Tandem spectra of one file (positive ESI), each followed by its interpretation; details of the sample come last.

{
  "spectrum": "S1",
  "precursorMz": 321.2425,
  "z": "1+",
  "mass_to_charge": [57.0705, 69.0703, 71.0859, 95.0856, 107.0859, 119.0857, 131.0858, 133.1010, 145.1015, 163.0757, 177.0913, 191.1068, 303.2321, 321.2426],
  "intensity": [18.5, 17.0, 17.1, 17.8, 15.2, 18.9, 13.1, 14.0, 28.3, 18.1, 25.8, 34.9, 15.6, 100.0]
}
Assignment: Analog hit: FA 20:4 | [M+H]+ | delta +15.9949 | +O. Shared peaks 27, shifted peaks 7. Ion C20H33O3+, neutral C20H32O3. Suggests an extra oxygen (hydroxylated or oxidized form). The formula is firmer than the structure. RT = 426 s.
Fragment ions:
  m/z 321.2426 C20H33O3+ (precursor)
  m/z 303.2321 C20H31O2+
  m/z 191.1068 C12H15O2+
  m/z 177.0913 C11H13O2+
  m/z 163.0757 C10H11O2+
  m/z 145.1015 C11H13+
  m/z 133.1010 C10H13+
  m/z 131.0858 C10H11+
  m/z 119.0857 C9H11+
  m/z 107.0859 C8H11+
  m/z 95.0856 C7H11+
  m/z 71.0859 C5H11+
  m/z 69.0703 C5H9+
  m/z 57.0705 C4H9+

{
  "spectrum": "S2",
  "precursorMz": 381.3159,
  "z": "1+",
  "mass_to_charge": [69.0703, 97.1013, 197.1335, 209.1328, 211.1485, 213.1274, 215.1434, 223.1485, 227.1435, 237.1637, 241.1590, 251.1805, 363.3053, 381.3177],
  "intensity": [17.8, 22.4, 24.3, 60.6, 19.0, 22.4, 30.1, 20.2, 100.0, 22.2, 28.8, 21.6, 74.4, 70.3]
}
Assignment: Composition C27H41O+; not identified further. Confidence 0.99. RT = 488 s.
Fragment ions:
  m/z 381.3177 C27H41O+ (precursor)
  m/z 363.3053 C27H39+
  m/z 251.1805 C19H23+
  m/z 241.1590 C17H21O+
  m/z 237.1637 C18H21+
  m/z 227.1435 C16H19O+
  m/z 223.1485 C17H19+
  m/z 215.1434 C15H19O+
  m/z 213.1274 C15H17O+
  m/z 211.1485 C16H19+
  m/z 209.1328 C16H17+
  m/z 197.1335 C15H17+
  m/z 97.1013 C7H13+
  m/z 69.0703 C5H9+

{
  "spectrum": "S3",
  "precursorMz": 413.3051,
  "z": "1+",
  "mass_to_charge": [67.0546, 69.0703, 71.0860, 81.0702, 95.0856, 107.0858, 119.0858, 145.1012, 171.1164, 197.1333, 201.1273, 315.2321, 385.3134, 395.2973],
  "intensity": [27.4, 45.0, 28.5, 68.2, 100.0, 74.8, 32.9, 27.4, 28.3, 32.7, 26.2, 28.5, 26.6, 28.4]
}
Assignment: Composition C27H41O3+; not identified further. Confidence 0.99. RT = 465 s.
Fragment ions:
  m/z 315.2321 C21H31O2+
  m/z 201.1273 C14H17O+
  m/z 197.1333 C15H17+
  m/z 171.1164 C13H15+
  m/z 145.1012 C11H13+
  m/z 119.0858 C9H11+
  m/z 107.0858 C8H11+
  m/z 95.0856 C7H11+
  m/z 81.0702 C6H9+
  m/z 71.0860 C5H11+
  m/z 69.0703 C5H9+
  m/z 67.0546 C5H7+

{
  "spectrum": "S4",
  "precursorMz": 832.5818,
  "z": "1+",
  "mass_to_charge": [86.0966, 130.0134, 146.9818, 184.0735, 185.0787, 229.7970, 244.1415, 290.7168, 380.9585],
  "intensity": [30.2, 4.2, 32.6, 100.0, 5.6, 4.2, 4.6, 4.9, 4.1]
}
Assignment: Ion C48H83NO8P+, likely [M+H]+ of C48H82NO8P; structure open. Class: Glycerophospholipids. Confidence 0.95. RT = 508 s.
Fragment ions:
  m/z 184.0735 C5H15NO4P+
  m/z 130.0134 C4H4NO4+
  m/z 86.0966 C5H12N+

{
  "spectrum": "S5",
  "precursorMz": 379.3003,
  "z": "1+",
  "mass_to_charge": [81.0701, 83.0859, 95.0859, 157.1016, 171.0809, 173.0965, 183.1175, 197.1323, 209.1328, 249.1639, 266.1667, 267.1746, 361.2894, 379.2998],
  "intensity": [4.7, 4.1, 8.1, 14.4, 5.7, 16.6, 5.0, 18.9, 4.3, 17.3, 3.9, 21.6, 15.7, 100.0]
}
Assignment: Tentative composition C27H39O+. Confidence 0.80. RT = 417 s.
Fragment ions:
  m/z 379.2998 C27H39O+ (precursor)
  m/z 361.2894 C27H37+
  m/z 267.1746 C19H23O+
  m/z 266.1667 C19H22O+•
  m/z 249.1639 C19H21+
  m/z 209.1328 C16H17+
  m/z 197.1323 C15H17+
  m/z 183.1175 C14H15+
  m/z 173.0965 C12H13O+
  m/z 171.0809 C12H11O+
  m/z 157.1016 C12H13+
  m/z 95.0859 C7H11+
  m/z 83.0859 C6H11+
  m/z 81.0701 C6H9+

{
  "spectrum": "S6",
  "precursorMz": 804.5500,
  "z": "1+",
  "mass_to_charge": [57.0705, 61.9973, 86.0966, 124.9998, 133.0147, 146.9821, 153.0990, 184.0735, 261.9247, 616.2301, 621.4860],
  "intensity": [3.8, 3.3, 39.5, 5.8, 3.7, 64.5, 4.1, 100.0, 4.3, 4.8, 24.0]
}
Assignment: [M+H]+ of PC 38:7, C46H78NO8P. Confidence 0.90. RT = 502 s.
Fragment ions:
  m/z 621.4860 C34H70O7P+
  m/z 184.0735 C5H15NO4P+
  m/z 124.9998 C2H6O4P+
  m/z 86.0966 C5H12N+

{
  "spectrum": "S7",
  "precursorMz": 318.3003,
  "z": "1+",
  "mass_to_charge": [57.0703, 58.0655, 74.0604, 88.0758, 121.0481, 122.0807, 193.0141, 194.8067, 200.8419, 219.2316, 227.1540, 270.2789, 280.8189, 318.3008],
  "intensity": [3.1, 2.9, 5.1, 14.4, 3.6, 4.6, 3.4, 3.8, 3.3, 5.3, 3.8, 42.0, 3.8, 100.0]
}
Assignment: Composition C18H40NO3+; not identified further. Confidence 0.99. RT = 344 s.
Fragment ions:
  m/z 318.3008 C18H40NO3+ (precursor)
  m/z 270.2789 C17H36NO+
  m/z 122.0807 C4H12NO3+
  m/z 88.0758 C4H10NO+
  m/z 74.0604 C3H8NO+
  m/z 58.0655 C3H8N+
  m/z 57.0703 C4H9+
Possible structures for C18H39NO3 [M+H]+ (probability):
  N,N-bis(2-hydroxyethyl)tetradecan-1-amine oxide, CCCCCCCCCCCCCC[N+]([O-])(CCO)CCO, p=0.26
  other, p=0.74

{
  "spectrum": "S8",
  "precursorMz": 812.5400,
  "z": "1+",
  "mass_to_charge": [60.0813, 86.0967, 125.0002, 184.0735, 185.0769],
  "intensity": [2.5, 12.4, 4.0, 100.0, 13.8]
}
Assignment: Composition C44H79NO10P+; not identified further. Class: Glycerophospholipids. Confidence 0.97. RT = 491 s.
Fragment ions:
  m/z 184.0735 C5H15NO4P+
  m/z 86.0967 C5H12N+

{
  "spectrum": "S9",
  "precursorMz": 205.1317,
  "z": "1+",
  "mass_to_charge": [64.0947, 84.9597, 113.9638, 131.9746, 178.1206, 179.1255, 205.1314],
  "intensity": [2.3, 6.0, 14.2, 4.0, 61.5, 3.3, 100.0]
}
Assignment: Composition C10H18N2NaO+; not identified further. Confidence 0.94. RT = 204 s.
Fragment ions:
  m/z 205.1314 C10H18N2NaO+ (precursor)
  m/z 178.1206 C9H17NNaO+

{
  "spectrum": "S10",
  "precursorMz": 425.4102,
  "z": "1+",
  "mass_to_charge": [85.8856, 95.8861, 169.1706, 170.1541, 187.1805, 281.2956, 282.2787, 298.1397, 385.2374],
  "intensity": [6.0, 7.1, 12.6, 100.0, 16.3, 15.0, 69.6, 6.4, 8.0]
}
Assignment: Ion C26H53N2O2+, likely [M+H]+ of C26H52N2O2; structure open. Confidence 0.97. RT = 526 s.
Fragment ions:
  m/z 282.2787 C18H36NO+
  m/z 281.2956 C18H37N2+
  m/z 187.1805 C10H23N2O+
  m/z 170.1541 C10H20NO+
  m/z 169.1706 C10H21N2+
Possible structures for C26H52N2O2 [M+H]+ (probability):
  CCCCCCCCCCCCCCCC(=O)NCCNC(=O)CCCCCCC (in silico), p=0.20
  other, p=0.80

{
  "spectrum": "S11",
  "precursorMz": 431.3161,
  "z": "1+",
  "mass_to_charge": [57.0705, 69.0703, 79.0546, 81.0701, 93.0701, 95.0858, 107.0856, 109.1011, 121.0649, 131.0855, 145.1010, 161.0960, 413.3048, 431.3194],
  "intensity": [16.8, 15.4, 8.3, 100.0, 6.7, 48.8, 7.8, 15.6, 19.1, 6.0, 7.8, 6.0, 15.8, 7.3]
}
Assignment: Composition C27H43O4+; not identified further. Class: Steroids and steroid derivatives. Confidence 1.00. RT = 494 s.
Fragment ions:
  m/z 431.3194 C27H43O4+ (precursor)
  m/z 413.3048 C27H41O3+
  m/z 161.0960 C11H13O+
  m/z 145.1010 C11H13+
  m/z 131.0855 C10H11+
  m/z 121.0649 C8H9O+
  m/z 109.1011 C8H13+
  m/z 107.0856 C8H11+
  m/z 95.0858 C7H11+
  m/z 93.0701 C7H9+
  m/z 81.0701 C6H9+
  m/z 79.0546 C6H7+
  m/z 69.0703 C5H9+
  m/z 57.0705 C4H9+

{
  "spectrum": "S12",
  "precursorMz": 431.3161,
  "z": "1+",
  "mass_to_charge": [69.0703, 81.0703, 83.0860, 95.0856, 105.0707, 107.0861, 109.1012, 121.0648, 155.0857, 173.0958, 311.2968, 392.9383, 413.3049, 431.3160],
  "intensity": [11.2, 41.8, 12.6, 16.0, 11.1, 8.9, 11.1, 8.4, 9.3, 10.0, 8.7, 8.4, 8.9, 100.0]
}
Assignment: Composition C27H43O4+; not identified further. Confidence 0.99. RT = 463 s.
Fragment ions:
  m/z 431.3160 C27H43O4+ (precursor)
  m/z 413.3049 C27H41O3+
  m/z 173.0958 C12H13O+
  m/z 155.0857 C12H11+
  m/z 121.0648 C8H9O+
  m/z 109.1012 C8H13+
  m/z 107.0861 C8H11+
  m/z 105.0707 C8H9+
  m/z 95.0856 C7H11+
  m/z 83.0860 C6H11+
  m/z 81.0703 C6H9+
  m/z 69.0703 C5H9+

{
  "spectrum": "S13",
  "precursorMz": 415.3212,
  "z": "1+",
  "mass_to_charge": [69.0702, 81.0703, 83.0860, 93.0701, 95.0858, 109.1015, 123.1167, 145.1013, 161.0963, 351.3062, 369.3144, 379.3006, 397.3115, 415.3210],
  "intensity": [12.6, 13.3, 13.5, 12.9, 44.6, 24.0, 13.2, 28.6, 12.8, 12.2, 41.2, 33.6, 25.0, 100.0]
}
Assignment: Composition C27H43O3+; not identified further. Class: Steroids and steroid derivatives. Confidence 0.99. RT = 497 s.
Fragment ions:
  m/z 415.3210 C27H43O3+ (precursor)
  m/z 397.3115 C27H41O2+
  m/z 379.3006 C27H39O+
  m/z 369.3144 C26H41O+
  m/z 351.3062 C26H39+
  m/z 161.0963 C11H13O+
  m/z 145.1013 C11H13+
  m/z 123.1167 C9H15+
  m/z 109.1015 C8H13+
  m/z 95.0858 C7H11+
  m/z 93.0701 C7H9+
  m/z 83.0860 C6H11+
  m/z 81.0703 C6H9+
  m/z 69.0702 C5H9+

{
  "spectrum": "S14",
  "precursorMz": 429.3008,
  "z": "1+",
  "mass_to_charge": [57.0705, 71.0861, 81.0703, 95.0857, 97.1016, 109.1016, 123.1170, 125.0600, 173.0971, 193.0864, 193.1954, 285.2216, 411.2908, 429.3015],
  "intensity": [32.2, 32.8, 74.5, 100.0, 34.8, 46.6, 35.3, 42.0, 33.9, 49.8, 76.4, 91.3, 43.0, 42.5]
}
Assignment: Composition C27H41O4+; not identified further. Confidence 0.98. RT = 424 s.
Fragment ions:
  m/z 429.3015 C27H41O4+ (precursor)
  m/z 411.2908 C27H39O3+
  m/z 285.2216 C20H29O+
  m/z 193.1954 C14H25+
  m/z 193.0864 C11H13O3+
  m/z 173.0971 C12H13O+
  m/z 125.0600 C7H9O2+
  m/z 123.1170 C9H15+
  m/z 109.1016 C8H13+
  m/z 97.1016 C7H13+
  m/z 95.0857 C7H11+
  m/z 81.0703 C6H9+
  m/z 71.0861 C5H11+
  m/z 57.0705 C4H9+

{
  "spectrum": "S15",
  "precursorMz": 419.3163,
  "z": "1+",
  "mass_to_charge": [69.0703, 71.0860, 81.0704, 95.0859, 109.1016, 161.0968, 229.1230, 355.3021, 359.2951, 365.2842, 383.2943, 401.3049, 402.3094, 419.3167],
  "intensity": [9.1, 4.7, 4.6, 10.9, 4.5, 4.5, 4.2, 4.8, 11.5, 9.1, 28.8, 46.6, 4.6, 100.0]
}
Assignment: Composition C26H43O4+; not identified further. Confidence 0.99. RT = 433 s.
Fragment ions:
  m/z 419.3167 C26H43O4+ (precursor)
  m/z 401.3049 C26H41O3+
  m/z 383.2943 C26H39O2+
  m/z 365.2842 C26H37O+
  m/z 359.2951 C24H39O2+
  m/z 229.1230 C15H17O2+
  m/z 161.0968 C11H13O+
  m/z 109.1016 C8H13+
  m/z 95.0859 C7H11+
  m/z 81.0704 C6H9+
  m/z 71.0860 C5H11+
  m/z 69.0703 C5H9+

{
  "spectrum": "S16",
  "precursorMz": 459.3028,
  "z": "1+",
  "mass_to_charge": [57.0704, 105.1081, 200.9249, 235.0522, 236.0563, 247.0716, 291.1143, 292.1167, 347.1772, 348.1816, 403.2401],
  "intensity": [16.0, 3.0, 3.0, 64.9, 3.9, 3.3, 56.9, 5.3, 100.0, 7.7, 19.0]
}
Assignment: Ion C28H44O3P+, likely [M+H]+ of C28H43O3P; structure open. Class: Benzene and substituted derivatives. Confidence 0.91. RT = 550 s.
Fragment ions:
  m/z 403.2401 C24H36O3P+
  m/z 347.1772 C20H28O3P+
  m/z 291.1143 C16H20O3P+
  m/z 235.0522 C12H12O3P+
  m/z 57.0704 C4H9+
Possible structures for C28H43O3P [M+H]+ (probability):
  bis(2,4-ditert-butylphenyl) hydrogen phosphite, CC(C)(C)c1ccc(OP(O)Oc2ccc(C(C)(C)C)cc2C(C)(C)C)c(C(C)(C)C)c1, p=0.49
  bis(3,5-ditert-butylphenyl) hydrogen phosphite, CC(C)(C)c1cc(OP(O)Oc2cc(C(C)(C)C)cc(C(C)(C)C)c2)cc(C(C)(C)C)c1, p=0.03
  bis(3,4-ditert-butylphenyl) hydrogen phosphite, CC(C)(C)c1ccc(OP(O)Oc2ccc(C(C)(C)C)c(C(C)(C)C)c2)cc1C(C)(C)C, p=0.03
  other, p=0.45

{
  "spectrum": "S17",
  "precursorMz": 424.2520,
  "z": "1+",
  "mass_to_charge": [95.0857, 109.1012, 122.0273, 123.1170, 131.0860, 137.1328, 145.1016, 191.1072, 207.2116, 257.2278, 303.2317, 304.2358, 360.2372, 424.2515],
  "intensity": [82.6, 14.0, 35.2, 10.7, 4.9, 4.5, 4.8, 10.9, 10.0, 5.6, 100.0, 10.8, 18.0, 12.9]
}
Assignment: Tentative composition C23H38NO4S+. Confidence 0.75. RT = 341 s.
Fragment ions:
  m/z 424.2515 C23H38NO4S+ (precursor)
  m/z 360.2372 C22H34NOS+
  m/z 303.2317 C20H31O2+
  m/z 257.2278 C19H29+
  m/z 207.2116 C15H27+
  m/z 191.1072 C12H15O2+
  m/z 145.1016 C11H13+
  m/z 137.1328 C10H17+
  m/z 131.0860 C10H11+
  m/z 123.1170 C9H15+
  m/z 122.0273 C3H8NO2S+
  m/z 109.1012 C8H13+
  m/z 95.0857 C7H11+

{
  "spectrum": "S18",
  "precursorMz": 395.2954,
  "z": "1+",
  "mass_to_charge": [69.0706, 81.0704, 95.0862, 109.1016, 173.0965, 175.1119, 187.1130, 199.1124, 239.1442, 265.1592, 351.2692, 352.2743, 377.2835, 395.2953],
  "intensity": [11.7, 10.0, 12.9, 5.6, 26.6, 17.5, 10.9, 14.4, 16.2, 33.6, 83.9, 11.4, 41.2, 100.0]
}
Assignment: Composition C27H39O2+; not identified further. Confidence 1.00. RT = 434 s.
Fragment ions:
  m/z 395.2953 C27H39O2+ (precursor)
  m/z 377.2835 C27H37O+
  m/z 351.2692 C25H35O+
  m/z 265.1592 C19H21O+
  m/z 239.1442 C17H19O+
  m/z 199.1124 C14H15O+
  m/z 187.1130 C13H15O+
  m/z 175.1119 C12H15O+
  m/z 173.0965 C12H13O+
  m/z 109.1016 C8H13+
  m/z 95.0862 C7H11+
  m/z 81.0704 C6H9+
  m/z 69.0706 C5H9+

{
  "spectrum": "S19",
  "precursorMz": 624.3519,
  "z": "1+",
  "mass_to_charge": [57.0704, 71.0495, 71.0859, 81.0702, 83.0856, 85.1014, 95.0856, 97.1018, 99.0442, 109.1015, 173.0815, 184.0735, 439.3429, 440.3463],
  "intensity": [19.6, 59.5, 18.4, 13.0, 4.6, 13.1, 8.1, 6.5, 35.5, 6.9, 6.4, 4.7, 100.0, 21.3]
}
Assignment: Composition C29H55NO11P+; not identified further. Class: Glycerophospholipids. Confidence 0.98. RT = 444 s.
Fragment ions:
  m/z 439.3429 C26H47O5+
  m/z 184.0735 C5H15NO4P+
  m/z 173.0815 C8H13O4+
  m/z 109.1015 C8H13+
  m/z 99.0442 C5H7O2+
  m/z 97.1018 C7H13+
  m/z 95.0856 C7H11+
  m/z 85.1014 C6H13+
  m/z 83.0856 C6H11+
  m/z 81.0702 C6H9+
  m/z 71.0859 C5H11+
  m/z 71.0495 C4H7O+
  m/z 57.0704 C4H9+

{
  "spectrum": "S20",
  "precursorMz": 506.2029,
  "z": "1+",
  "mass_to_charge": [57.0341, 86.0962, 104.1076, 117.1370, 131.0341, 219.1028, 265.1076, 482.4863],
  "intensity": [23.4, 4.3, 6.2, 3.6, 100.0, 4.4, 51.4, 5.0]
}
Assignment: Ion C25H32NO10+, likely [M+NH4]+ of C25H28O10; structure open. Class: Benzene and substituted derivatives. Confidence 0.94. RT = 370 s.
Fragment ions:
  m/z 265.1076 C14H17O5+
  m/z 219.1028 C13H15O3+
  m/z 131.0341 C5H7O4+
  m/z 57.0341 C3H5O+
Possible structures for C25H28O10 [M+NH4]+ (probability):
  CC(C)(c1ccc(OCC(COC=O)OC=O)cc1)c1ccc(OCC(COC=O)OC=O)cc1 (in silico), p=0.21
  other, p=0.79

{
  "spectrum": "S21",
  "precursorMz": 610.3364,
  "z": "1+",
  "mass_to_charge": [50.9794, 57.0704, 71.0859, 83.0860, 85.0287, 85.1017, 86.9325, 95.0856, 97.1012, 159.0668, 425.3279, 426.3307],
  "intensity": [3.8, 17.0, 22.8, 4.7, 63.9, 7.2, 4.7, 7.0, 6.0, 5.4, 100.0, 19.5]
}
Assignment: Composition C28H53NO11P+; not identified further. Class: Glycerophospholipids. Confidence 0.98. RT = 435 s.
Fragment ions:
  m/z 425.3279 C25H45O5+
  m/z 97.1012 C7H13+
  m/z 95.0856 C7H11+
  m/z 85.1017 C6H13+
  m/z 85.0287 C4H5O2+
  m/z 83.0860 C6H11+
  m/z 71.0859 C5H11+
  m/z 57.0704 C4H9+

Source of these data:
Organism or sample type: Mus musculus
MS platform: Q Exactive
Extract: methanol-water (1:1)
Sex: female
Material: bladder
Method: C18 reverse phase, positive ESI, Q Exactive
Dataset: ABX 3D Mouse Plates 17-21
